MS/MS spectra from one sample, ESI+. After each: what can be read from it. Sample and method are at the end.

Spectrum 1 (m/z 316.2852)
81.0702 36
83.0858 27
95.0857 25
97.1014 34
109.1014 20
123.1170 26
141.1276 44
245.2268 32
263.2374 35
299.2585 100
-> Ion formula C18H38NO3+; adduct and structure open. Likely class: Fatty Acyls. Retention time: 7.0 min.
Peak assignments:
81.0702 = C6H9+
83.0858 = C6H11+
95.0857 = C7H11+
97.1014 = C7H13+
109.1014 = C8H13+
123.1170 = C9H15+ loss of C9H23NO3
141.1276 = C9H17O+ loss of C9H21NO2
245.2268 = C18H29+ loss of H9NO3
263.2374 = C18H31O+ loss of 2 H2O + NH3
299.2585 = C18H35O3+ loss of NH3

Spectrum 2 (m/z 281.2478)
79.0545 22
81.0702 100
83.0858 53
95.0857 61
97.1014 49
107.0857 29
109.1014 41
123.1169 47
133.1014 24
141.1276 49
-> Ion formula C18H33O2+; adduct and structure open. Retention time: 7.1 min.
Peak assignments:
79.0545 = C6H7+
81.0702 = C6H9+
83.0858 = C6H11+ loss of C12H22O2
95.0857 = C7H11+ loss of C11H22O2
97.1014 = C7H13+ loss of C11H20O2
107.0857 = C8H11+ loss of C10H22O2
109.1014 = C8H13+ loss of C10H20O2
123.1169 = C9H15+ loss of C9H18O2
133.1014 = C10H13+ loss of C8H20O2
141.1276 = C9H17O+ loss of C9H16O

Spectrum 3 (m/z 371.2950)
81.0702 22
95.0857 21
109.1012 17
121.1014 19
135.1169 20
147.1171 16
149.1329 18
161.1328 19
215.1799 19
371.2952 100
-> Ion formula C25H39O2+; adduct and structure open. Likely class: Steroids and steroid derivatives. Retention time: 6.8 min.
Peak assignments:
81.0702 = C6H9+
95.0857 = C7H11+
109.1012 = C8H13+
121.1014 = C9H13+
135.1169 = C10H15+
147.1171 = C11H15+
149.1329 = C11H17+
161.1328 = C12H17+
215.1799 = C16H23+ loss of C9H16O2
371.2952 = C25H39O2+ (precursor)

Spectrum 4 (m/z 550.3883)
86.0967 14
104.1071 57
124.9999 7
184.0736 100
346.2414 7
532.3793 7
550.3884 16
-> [M+H]+ of LPC 20:1, C28H56NO7P (rule-based lipid annotation). Double-bond position and branching are not determined. Retention time: 6.9 min.
Peak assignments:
86.0967 = C5H12N+
104.1071 = C5H14NO+
124.9999 = C2H6O4P+
184.0736 = C5H15NO4P+
532.3793 = C28H55NO6P+ loss of H2O
550.3884 = C28H57NO7P+ (precursor)

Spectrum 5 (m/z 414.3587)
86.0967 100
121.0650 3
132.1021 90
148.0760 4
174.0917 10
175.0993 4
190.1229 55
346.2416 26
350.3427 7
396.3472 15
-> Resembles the [M+H]+ spectrum of 3-hydroxyhexadecanoyl leucine (CCCCCCCCCCCCCC(O)CC(=O)NC(CC(C)C)C(=O)O, m/z 386.3265); the precursor differs by +C2H4. Formula C24H47NO4, [M+H]+. The formula is firmer than the structure. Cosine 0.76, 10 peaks. Retention time: 6.9 min.
Peak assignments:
86.0967 = C5H12N+
132.1021 = C6H14NO2+
350.3427 = C23H44NO+ loss of CH2O2 + H2O
396.3472 = C24H46NO3+ loss of H2O

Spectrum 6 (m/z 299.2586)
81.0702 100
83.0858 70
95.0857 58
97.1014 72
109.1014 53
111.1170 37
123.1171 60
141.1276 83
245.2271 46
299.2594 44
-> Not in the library, but it fragments like FA 18:2 offset by +18.0106 = +H2O. Ion formula C18H35O3+. Reads as water added: a hydrated form, or a less dehydrated ion of the same compound. The formula is firmer than the structure. Possibly an in-source product of scan 1. Retention time: 7.0 min.
Peak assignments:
81.0702 = C6H9+
83.0858 = C6H11+
95.0857 = C7H11+
97.1014 = C7H13+
109.1014 = C8H13+ loss of C10H22O3
111.1170 = C8H15+ loss of C10H20O3
123.1171 = C9H15+ loss of C9H20O3
141.1276 = C9H17O+ loss of C9H18O2
245.2271 = C18H29+ loss of 3 H2O
299.2594 = C18H35O3+ (precursor)

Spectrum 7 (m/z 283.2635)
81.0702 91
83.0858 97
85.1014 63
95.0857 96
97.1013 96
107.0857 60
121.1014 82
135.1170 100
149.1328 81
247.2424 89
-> Ion formula C18H35O2+; adduct and structure open. Retention time: 6.8 min.
Peak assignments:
81.0702 = C6H9+
83.0858 = C6H11+
85.1014 = C6H13+ loss of C12H22O2
95.0857 = C7H11+ loss of C11H24O2
97.1013 = C7H13+ loss of C11H22O2
107.0857 = C8H11+ loss of C10H24O2
121.1014 = C9H13+ loss of C9H22O2
135.1170 = C10H15+ loss of C8H20O2
149.1328 = C11H17+ loss of C7H18O2
247.2424 = C18H31+ loss of 2 H2O

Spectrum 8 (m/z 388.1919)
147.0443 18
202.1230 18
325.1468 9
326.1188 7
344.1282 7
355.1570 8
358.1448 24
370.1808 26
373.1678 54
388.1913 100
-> Likely formula C25H25NO3 ([M+H]+, ion C25H26NO3+). Likely class: Isoquinolines and derivatives. Retention time: 7.0 min.
Peak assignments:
147.0443 = C9H7O2+
202.1230 = C13H16NO+ loss of C12H10O2
325.1468 = C23H19NO+•
326.1188 = C22H16NO2+ loss of C3H10O
344.1282 = C22H18NO3+ loss of C3H8
355.1570 = C24H21NO2+•
358.1448 = C23H20NO3+ loss of C2H6
370.1808 = C25H24NO2+ loss of H2O
373.1678 = C24H23NO3+•
388.1913 = C25H26NO3+ (precursor)

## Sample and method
Organism or sample type: Mus musculus
Acquired on: Q Exactive
Material: feces
Study: IHCair BSH mouse fecal QE
